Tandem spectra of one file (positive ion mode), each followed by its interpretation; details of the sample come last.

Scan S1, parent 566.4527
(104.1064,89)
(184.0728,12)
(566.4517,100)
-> Ion formula C30H65NO6P+; adduct and structure open. tR 2475 s.
Peak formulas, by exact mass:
  104.1064 = C5H14NO+
  184.0728 = C5H15NO4P+
  566.4517 = C30H65NO6P+ precursor

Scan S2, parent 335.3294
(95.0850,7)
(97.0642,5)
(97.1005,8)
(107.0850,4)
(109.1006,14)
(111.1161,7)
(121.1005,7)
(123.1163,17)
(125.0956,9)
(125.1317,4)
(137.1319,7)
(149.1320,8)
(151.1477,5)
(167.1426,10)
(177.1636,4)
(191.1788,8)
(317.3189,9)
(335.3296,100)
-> Ion formula C23H43O+; adduct and structure open. tR 2243 s.
Peak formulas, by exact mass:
  95.0850 = C7H11+
  97.0642 = C6H9O+
  97.1005 = C7H13+
  107.0850 = C8H11+
  109.1006 = C8H13+
  111.1161 = C8H15+
  121.1005 = C9H13+
  123.1163 = C9H15+
  125.0956 = C8H13O+
  125.1317 = C9H17+
  137.1319 = C10H17+
  149.1320 = C11H17+
  151.1477 = C11H19+
  167.1426 = C11H19O+
  177.1636 = C13H21+
  191.1788 = C14H23+
  317.3189 = C23H41+ loss of H2O
  335.3296 = C23H43O+ precursor

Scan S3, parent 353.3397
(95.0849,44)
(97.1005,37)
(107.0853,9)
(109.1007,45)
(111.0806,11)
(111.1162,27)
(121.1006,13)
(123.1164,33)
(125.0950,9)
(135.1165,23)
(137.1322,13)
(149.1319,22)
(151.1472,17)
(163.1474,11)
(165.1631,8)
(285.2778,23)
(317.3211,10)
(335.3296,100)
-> Ion C23H45O2+, likely [M+H]+ of C23H44O2; structure open. tR 2546 s.
Peak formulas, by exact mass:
  95.0849 = C7H11+
  97.1005 = C7H13+
  107.0853 = C8H11+
  109.1007 = C8H13+
  111.0806 = C7H11O+
  111.1162 = C8H15+
  121.1006 = C9H13+
  123.1164 = C9H15+
  125.0950 = C8H13O+
  135.1165 = C10H15+
  137.1322 = C10H17+
  149.1319 = C11H17+
  151.1472 = C11H19+
  163.1474 = C12H19+
  165.1631 = C12H21+
  285.2778 = C18H37O2+ loss of C5H8
  335.3296 = C23H43O+ loss of H2O

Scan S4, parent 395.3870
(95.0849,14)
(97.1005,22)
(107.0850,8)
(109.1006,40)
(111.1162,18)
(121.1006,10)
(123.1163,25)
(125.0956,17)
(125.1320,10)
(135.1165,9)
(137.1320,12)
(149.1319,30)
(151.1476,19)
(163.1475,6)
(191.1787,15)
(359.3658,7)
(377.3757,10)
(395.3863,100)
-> Ion C26H51O2+, likely [M+H]+ of C26H50O2; structure open. tR 2702 s.
Peak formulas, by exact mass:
  95.0849 = C7H11+
  97.1005 = C7H13+
  107.0850 = C8H11+
  109.1006 = C8H13+
  111.1162 = C8H15+
  121.1006 = C9H13+
  123.1163 = C9H15+
  125.0956 = C8H13O+
  125.1320 = C9H17+
  135.1165 = C10H15+
  137.1320 = C10H17+
  149.1319 = C11H17+
  151.1476 = C11H19+
  163.1475 = C12H19+
  191.1787 = C14H23+
  359.3658 = C26H47+ loss of 2 H2O
  377.3757 = C26H49O+ loss of H2O
  395.3863 = C26H51O2+ precursor

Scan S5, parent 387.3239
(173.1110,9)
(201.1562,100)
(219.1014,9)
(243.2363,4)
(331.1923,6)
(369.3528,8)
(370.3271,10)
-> No confident match or formula. tR 2363 s.

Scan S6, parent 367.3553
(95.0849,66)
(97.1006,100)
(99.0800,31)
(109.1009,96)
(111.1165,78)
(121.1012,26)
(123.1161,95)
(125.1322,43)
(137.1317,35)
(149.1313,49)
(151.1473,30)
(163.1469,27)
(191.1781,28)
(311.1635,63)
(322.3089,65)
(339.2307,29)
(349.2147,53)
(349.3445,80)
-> Ion C24H47O2+, likely [M+H]+ of C24H46O2; structure open. tR 2441 s.
Peak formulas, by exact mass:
  95.0849 = C7H11+
  97.1006 = C7H13+
  99.0800 = C6H11O+
  109.1009 = C8H13+
  111.1165 = C8H15+
  121.1012 = C9H13+
  123.1161 = C9H15+
  125.1322 = C9H17+
  137.1317 = C10H17+
  149.1313 = C11H17+
  151.1473 = C11H19+
  163.1469 = C12H19+
  191.1781 = C14H23+
  349.3445 = C24H45O+ loss of H2O

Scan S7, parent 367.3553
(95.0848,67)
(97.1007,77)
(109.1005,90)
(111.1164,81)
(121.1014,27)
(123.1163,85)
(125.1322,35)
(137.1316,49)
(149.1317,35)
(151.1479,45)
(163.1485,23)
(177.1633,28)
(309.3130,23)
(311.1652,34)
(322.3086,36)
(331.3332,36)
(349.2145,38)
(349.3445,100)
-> Ion C24H47O2+, likely [M+H]+ of C24H46O2; structure open. tR 2380 s.
Peak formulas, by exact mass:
  95.0848 = C7H11+
  97.1007 = C7H13+
  109.1005 = C8H13+
  111.1164 = C8H15+
  121.1014 = C9H13+
  123.1163 = C9H15+
  125.1322 = C9H17+
  137.1316 = C10H17+
  149.1317 = C11H17+
  151.1479 = C11H19+
  163.1485 = C12H19+
  177.1633 = C13H21+
  309.3130 = C21H41O+ loss of C3H6O
  349.3445 = C24H45O+ loss of H2O

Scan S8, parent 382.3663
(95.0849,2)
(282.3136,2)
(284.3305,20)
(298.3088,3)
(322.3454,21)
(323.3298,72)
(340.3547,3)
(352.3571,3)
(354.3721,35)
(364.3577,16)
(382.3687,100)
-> Ion C24H48NO2+, likely [M+H]+ of C24H47NO2; structure open. tR 2225 s.
Peak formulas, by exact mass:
  284.3305 = C19H42N+ loss of C5H6O2
  322.3454 = C22H44N+ loss of C2H4O2
  323.3298 = C22H43O+ loss of C2H5NO
  352.3571 = C23H46NO+ loss of CH2O
  354.3721 = C23H48NO+ loss of CO
  382.3687 = C24H48NO2+ precursor

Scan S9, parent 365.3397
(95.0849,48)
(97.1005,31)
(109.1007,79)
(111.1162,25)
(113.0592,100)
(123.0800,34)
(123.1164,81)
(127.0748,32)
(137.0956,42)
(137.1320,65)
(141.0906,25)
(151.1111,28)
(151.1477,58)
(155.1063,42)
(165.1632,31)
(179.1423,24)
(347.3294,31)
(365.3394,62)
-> Ion formula C24H45O2+; adduct and structure open. tR 2237 s.
Peak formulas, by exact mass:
  95.0849 = C7H11+
  97.1005 = C7H13+
  109.1007 = C8H13+
  111.1162 = C8H15+
  113.0592 = C6H9O2+
  123.0800 = C8H11O+
  123.1164 = C9H15+
  127.0748 = C7H11O2+
  137.0956 = C9H13O+
  137.1320 = C10H17+
  141.0906 = C8H13O2+
  151.1111 = C10H15O+
  151.1477 = C11H19+
  155.1063 = C9H15O2+
  165.1632 = C12H21+
  179.1423 = C12H19O+
  347.3294 = C24H43O+ loss of H2O
  365.3394 = C24H45O2+ precursor

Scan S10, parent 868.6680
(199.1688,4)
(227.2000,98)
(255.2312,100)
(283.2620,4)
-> Ion C46H94NO13+, likely [M+NH4]+ of C46H90O13; structure open. Likely class: Glycerolipids. tR 2680 s.
Candidates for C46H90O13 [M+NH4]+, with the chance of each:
  CCCCCCCCCCCCCC(=O)OCCOCCOCCOCCOCCOCCOCCOCCOCCOCCOC(=O)CCCCCCCCCCC (in silico) 22%
  none of these 78%
Peak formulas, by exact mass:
  199.1688 = C12H23O2+
  227.2000 = C14H27O2+
  255.2312 = C16H31O2+

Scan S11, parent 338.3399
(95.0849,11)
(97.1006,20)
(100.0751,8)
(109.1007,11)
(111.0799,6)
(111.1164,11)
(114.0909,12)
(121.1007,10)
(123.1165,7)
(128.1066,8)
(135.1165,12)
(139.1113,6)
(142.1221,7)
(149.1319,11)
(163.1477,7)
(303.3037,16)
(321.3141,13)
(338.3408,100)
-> [M+H]+ of FA 22:1 amide, C22H43NO. tR 2389 s.
Peak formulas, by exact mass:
  95.0849 = C7H11+
  97.1006 = C7H13+
  100.0751 = C5H10NO+
  109.1007 = C8H13+
  111.0799 = C7H11O+
  111.1164 = C8H15+
  114.0909 = C6H12NO+
  121.1007 = C9H13+
  123.1165 = C9H15+
  128.1066 = C7H14NO+
  135.1165 = C10H15+
  139.1113 = C9H15O+
  142.1221 = C8H16NO+
  149.1319 = C11H17+
  163.1477 = C12H19+
  303.3037 = C22H39+ loss of H2O + NH3
  321.3141 = C22H41O+ loss of NH3
  338.3408 = C22H44NO+ precursor

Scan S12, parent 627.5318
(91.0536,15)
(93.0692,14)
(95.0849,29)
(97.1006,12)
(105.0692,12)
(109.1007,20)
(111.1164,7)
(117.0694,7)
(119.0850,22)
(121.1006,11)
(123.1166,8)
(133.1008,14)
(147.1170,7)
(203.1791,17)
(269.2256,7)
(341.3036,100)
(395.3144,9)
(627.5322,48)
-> Ion C41H71O4+, likely [M+H-H2O]+ of C41H72O5; structure open. Likely class: Glycerolipids. tR 2230 s.
Peak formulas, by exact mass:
  91.0536 = C7H7+
  93.0692 = C7H9+
  95.0849 = C7H11+
  97.1006 = C7H13+
  105.0692 = C8H9+
  109.1007 = C8H13+
  111.1164 = C8H15+
  117.0694 = C9H9+
  119.0850 = C9H11+
  121.1006 = C9H13+
  123.1166 = C9H15+
  133.1008 = C10H13+
  147.1170 = C11H15+
  203.1791 = C15H23+
  269.2256 = C20H29+
  341.3036 = C21H41O3+
  395.3144 = C24H43O4+
  627.5322 = C41H71O4+ precursor

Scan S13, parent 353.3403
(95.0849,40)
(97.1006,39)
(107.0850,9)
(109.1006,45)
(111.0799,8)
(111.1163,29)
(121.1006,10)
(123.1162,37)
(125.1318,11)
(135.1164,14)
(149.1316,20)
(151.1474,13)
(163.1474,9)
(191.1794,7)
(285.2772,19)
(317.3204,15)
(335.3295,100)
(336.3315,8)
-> Ion C23H45O2+, likely [M+H]+ of C23H44O2; structure open. tR 2620 s.
Peak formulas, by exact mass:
  95.0849 = C7H11+
  97.1006 = C7H13+
  107.0850 = C8H11+
  109.1006 = C8H13+
  111.0799 = C7H11O+
  111.1163 = C8H15+
  121.1006 = C9H13+
  123.1162 = C9H15+
  125.1318 = C9H17+
  135.1164 = C10H15+
  149.1316 = C11H17+
  151.1474 = C11H19+
  163.1474 = C12H19+
  191.1794 = C14H23+
  285.2772 = C18H37O2+ loss of C5H8
  335.3295 = C23H43O+ loss of H2O

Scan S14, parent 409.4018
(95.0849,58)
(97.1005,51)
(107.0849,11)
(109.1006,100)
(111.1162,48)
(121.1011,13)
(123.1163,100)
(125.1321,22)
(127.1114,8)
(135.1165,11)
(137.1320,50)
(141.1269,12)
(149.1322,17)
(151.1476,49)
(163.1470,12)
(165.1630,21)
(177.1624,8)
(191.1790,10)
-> Ion C27H53O2+, likely [M+H]+ of C27H52O2; structure open. tR 2195 s.
Peak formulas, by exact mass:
  95.0849 = C7H11+
  97.1005 = C7H13+
  107.0849 = C8H11+
  109.1006 = C8H13+
  111.1162 = C8H15+
  121.1011 = C9H13+
  123.1163 = C9H15+
  125.1321 = C9H17+
  127.1114 = C8H15O+
  135.1165 = C10H15+
  137.1320 = C10H17+
  141.1269 = C9H17O+
  149.1322 = C11H17+
  151.1476 = C11H19+
  163.1470 = C12H19+
  165.1630 = C12H21+
  177.1624 = C13H21+
  191.1790 = C14H23+

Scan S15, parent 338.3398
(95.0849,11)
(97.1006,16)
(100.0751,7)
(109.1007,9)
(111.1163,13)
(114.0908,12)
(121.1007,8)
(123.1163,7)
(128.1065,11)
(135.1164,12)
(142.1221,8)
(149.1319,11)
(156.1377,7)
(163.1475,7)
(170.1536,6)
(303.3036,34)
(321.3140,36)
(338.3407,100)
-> C22H43NO, seen as [M+H]+: FA 22:1 amide. tR 2323 s.
Peak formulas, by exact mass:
  97.1006 = C7H13+
  109.1007 = C8H13+
  111.1163 = C8H15+
  114.0908 = C6H12NO+
  121.1007 = C9H13+
  123.1163 = C9H15+
  128.1065 = C7H14NO+
  135.1164 = C10H15+
  142.1221 = C8H16NO+
  149.1319 = C11H17+
  156.1377 = C9H18NO+
  163.1475 = C12H19+
  170.1536 = C10H20NO+
  303.3036 = C22H39+ loss of H2O + NH3
  321.3140 = C22H41O+ loss of NH3
  338.3407 = C22H44NO+ precursor

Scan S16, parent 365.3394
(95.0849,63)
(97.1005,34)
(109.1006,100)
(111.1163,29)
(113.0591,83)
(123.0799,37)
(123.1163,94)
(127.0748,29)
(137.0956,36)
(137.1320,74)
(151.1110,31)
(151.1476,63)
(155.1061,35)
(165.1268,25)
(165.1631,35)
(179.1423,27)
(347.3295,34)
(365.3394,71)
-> Ion formula C24H45O2+; adduct and structure open. tR 2305 s.
Peak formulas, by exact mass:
  95.0849 = C7H11+
  97.1005 = C7H13+
  109.1006 = C8H13+
  111.1163 = C8H15+
  113.0591 = C6H9O2+
  123.0799 = C8H11O+
  123.1163 = C9H15+
  127.0748 = C7H11O2+
  137.0956 = C9H13O+
  137.1320 = C10H17+
  151.1110 = C10H15O+
  151.1476 = C11H19+
  155.1061 = C9H15O2+
  165.1268 = C11H17O+
  165.1631 = C12H21+
  179.1423 = C12H19O+
  347.3295 = C24H43O+ loss of H2O
  365.3394 = C24H45O2+ precursor

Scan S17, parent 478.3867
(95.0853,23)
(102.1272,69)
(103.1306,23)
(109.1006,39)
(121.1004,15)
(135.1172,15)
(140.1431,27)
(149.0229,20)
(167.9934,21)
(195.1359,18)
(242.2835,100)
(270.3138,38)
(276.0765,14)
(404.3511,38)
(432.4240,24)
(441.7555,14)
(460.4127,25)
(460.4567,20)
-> Ion formula C29H52NO4+; adduct and structure open. tR 2648 s.
Peak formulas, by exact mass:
  95.0853 = C7H11+
  102.1272 = C6H16N+
  109.1006 = C8H13+
  121.1004 = C9H13+
  135.1172 = C10H15+
  140.1431 = C9H18N+
  149.0229 = C8H5O3+
  242.2835 = C16H36N+
  270.3138 = C18H40N+
  404.3511 = C26H46NO2+ loss of C3H6O2

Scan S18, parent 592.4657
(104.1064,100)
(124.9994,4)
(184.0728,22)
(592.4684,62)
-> [M+H]+ of LPC O-24:1, C32H66NO6P. tR 2502 s.
Peak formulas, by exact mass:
  104.1064 = C5H14NO+
  124.9994 = C2H6O4P+
  184.0728 = C5H15NO4P+
  592.4684 = C32H67NO6P+ precursor

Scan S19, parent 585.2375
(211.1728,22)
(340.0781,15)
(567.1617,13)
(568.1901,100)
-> Not annotated. tR 2339 s.

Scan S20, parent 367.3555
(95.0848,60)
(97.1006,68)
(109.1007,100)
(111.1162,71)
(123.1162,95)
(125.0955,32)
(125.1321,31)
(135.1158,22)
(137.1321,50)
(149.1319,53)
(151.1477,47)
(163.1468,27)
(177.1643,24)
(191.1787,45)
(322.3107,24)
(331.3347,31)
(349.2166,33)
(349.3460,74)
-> Ion C24H47O2+, likely [M+H]+ of C24H46O2; structure open. tR 2310 s.
Peak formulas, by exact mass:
  95.0848 = C7H11+
  97.1006 = C7H13+
  109.1007 = C8H13+
  111.1162 = C8H15+
  123.1162 = C9H15+
  125.0955 = C8H13O+
  125.1321 = C9H17+
  135.1158 = C10H15+
  137.1321 = C10H17+
  149.1319 = C11H17+
  151.1477 = C11H19+
  163.1468 = C12H19+
  191.1787 = C14H23+
  331.3347 = C24H43+ loss of 2 H2O
  349.3460 = C24H45O+ loss of H2O

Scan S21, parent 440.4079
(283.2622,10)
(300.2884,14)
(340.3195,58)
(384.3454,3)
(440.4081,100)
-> Ion C27H54NO3+, likely [M+H]+ of C27H53NO3; structure open. tR 2624 s.
Candidates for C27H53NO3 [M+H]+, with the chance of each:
  CCCCCCCCCCCCCCCC(=O)OCCN1C(C)(C)CC(O)CC1(C)C (in silico) 20%
  none of these 80%
Peak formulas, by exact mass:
  283.2622 = C18H35O2+
  300.2884 = C18H38NO2+
  340.3195 = C21H42NO2+
  384.3454 = C23H46NO3+ loss of C4H8
  440.4081 = C27H54NO3+ precursor

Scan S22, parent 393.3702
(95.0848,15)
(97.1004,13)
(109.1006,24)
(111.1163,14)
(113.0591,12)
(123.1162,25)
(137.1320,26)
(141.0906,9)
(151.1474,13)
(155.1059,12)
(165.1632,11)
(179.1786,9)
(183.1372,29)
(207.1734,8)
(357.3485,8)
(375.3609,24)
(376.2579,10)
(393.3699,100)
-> Ion formula probably C26H49O2+. tR 2561 s.
Peak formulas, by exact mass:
  95.0848 = C7H11+
  97.1004 = C7H13+
  109.1006 = C8H13+
  111.1163 = C8H15+
  113.0591 = C6H9O2+
  123.1162 = C9H15+
  137.1320 = C10H17+
  141.0906 = C8H13O2+
  151.1474 = C11H19+
  155.1059 = C9H15O2+
  165.1632 = C12H21+
  179.1786 = C13H23+
  183.1372 = C11H19O2+
  207.1734 = C14H23O+
  375.3609 = C26H47O+ loss of H2O
  393.3699 = C26H49O2+ precursor

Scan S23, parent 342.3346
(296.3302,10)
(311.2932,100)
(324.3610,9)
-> Ion formula C21H44NO2+; adduct and structure open. tR 2473 s.
Peak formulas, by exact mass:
  296.3302 = C20H42N+ loss of CH2O2
  311.2932 = C20H39O2+ loss of CH5N

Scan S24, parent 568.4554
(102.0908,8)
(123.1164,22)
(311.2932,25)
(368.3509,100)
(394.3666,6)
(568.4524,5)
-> Ion C33H62NO6+, likely [M+H]+ of C33H61NO6; structure open. tR 2366 s.
Candidates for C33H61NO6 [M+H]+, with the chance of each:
  CCCCCCCCCCCCCCCCCC(=O)OCCN1C(C)(C)CC(OC(=O)CCC(=O)O)CC1(C)C (in silico) 22%
  none of these 78%
Peak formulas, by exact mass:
  102.0908 = C5H12NO+
  123.1164 = C9H15+
  311.2932 = C20H39O2+
  368.3509 = C23H46NO2+
  394.3666 = C25H48NO2+
  568.4524 = C33H62NO6+ precursor

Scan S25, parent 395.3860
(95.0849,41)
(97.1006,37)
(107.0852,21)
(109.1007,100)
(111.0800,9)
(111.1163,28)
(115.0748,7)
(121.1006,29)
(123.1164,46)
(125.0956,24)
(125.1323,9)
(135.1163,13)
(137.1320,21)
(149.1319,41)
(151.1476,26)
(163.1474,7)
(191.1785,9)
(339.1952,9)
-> Ion formula C26H51O2+; adduct and structure open. tR 2633 s.
Peak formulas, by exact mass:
  95.0849 = C7H11+
  97.1006 = C7H13+
  107.0852 = C8H11+
  109.1007 = C8H13+
  111.0800 = C7H11O+
  111.1163 = C8H15+
  115.0748 = C6H11O2+
  121.1006 = C9H13+
  123.1164 = C9H15+
  125.0956 = C8H13O+
  125.1323 = C9H17+
  135.1163 = C10H15+
  137.1320 = C10H17+
  149.1319 = C11H17+
  151.1476 = C11H19+
  163.1474 = C12H19+
  191.1785 = C14H23+

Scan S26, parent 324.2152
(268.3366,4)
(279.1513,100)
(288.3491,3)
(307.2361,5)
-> No confident match or formula. tR 2413 s.

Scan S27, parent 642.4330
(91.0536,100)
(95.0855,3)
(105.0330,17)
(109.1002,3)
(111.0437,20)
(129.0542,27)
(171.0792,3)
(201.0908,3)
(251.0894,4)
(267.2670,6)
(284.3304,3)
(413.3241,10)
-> Ion C38H60NO7+, likely [M+NH4]+ of C38H56O7; structure open. tR 2676 s.
Candidates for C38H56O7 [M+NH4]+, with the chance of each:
  CCCCCCCCCCCCCCCCCC(=O)OCC(O)C1OC(c2ccccc2)OC2COC(c3ccccc3)OC21 12%
  CC(C)CCCCCCCCCCCCCCC(=O)OCC(O)C1OC(c2ccccc2)OC2COC(c3ccccc3)OC21 4%
  none of these 84%
Peak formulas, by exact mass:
  91.0536 = C7H7+
  105.0330 = C7H5O+
  111.0437 = C6H7O2+
  129.0542 = C6H9O3+
  267.2670 = C18H35O+
  413.3241 = C24H45O5+

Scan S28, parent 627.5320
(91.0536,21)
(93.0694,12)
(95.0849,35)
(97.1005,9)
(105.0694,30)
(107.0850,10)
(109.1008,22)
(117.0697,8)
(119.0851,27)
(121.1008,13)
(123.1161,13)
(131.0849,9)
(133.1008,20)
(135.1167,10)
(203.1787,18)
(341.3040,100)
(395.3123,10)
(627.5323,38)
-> Ion C41H71O4+, likely [M+H-H2O]+ of C41H72O5; structure open. tR 2309 s.
Peak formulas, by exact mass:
  91.0536 = C7H7+
  93.0694 = C7H9+
  95.0849 = C7H11+
  97.1005 = C7H13+
  105.0694 = C8H9+
  107.0850 = C8H11+
  109.1008 = C8H13+
  117.0697 = C9H9+
  119.0851 = C9H11+
  121.1008 = C9H13+
  123.1161 = C9H15+
  131.0849 = C10H11+
  133.1008 = C10H13+
  135.1167 = C10H15+
  203.1787 = C15H23+
  341.3040 = C21H41O3+
  627.5323 = C41H71O4+ precursor

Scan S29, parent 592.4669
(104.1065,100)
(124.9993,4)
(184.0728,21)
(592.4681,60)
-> [M+H]+ of LPC O-24:1, C32H66NO6P. tR 2378 s.
Peak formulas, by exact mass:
  104.1065 = C5H14NO+
  184.0728 = C5H15NO4P+
  592.4681 = C32H67NO6P+ precursor

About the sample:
Source: Homo sapiens
Mass spectrometer: LTQ Orbitrap Velos
Extract: MPLEx chloroform phase (lipids)
Material: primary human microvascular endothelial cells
Treatment: icMERS-CoV infection
Time: 24 h
Method: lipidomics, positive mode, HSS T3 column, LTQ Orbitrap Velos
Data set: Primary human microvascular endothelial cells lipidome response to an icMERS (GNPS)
Keywords: omics, lipidomics, MERS-CoV
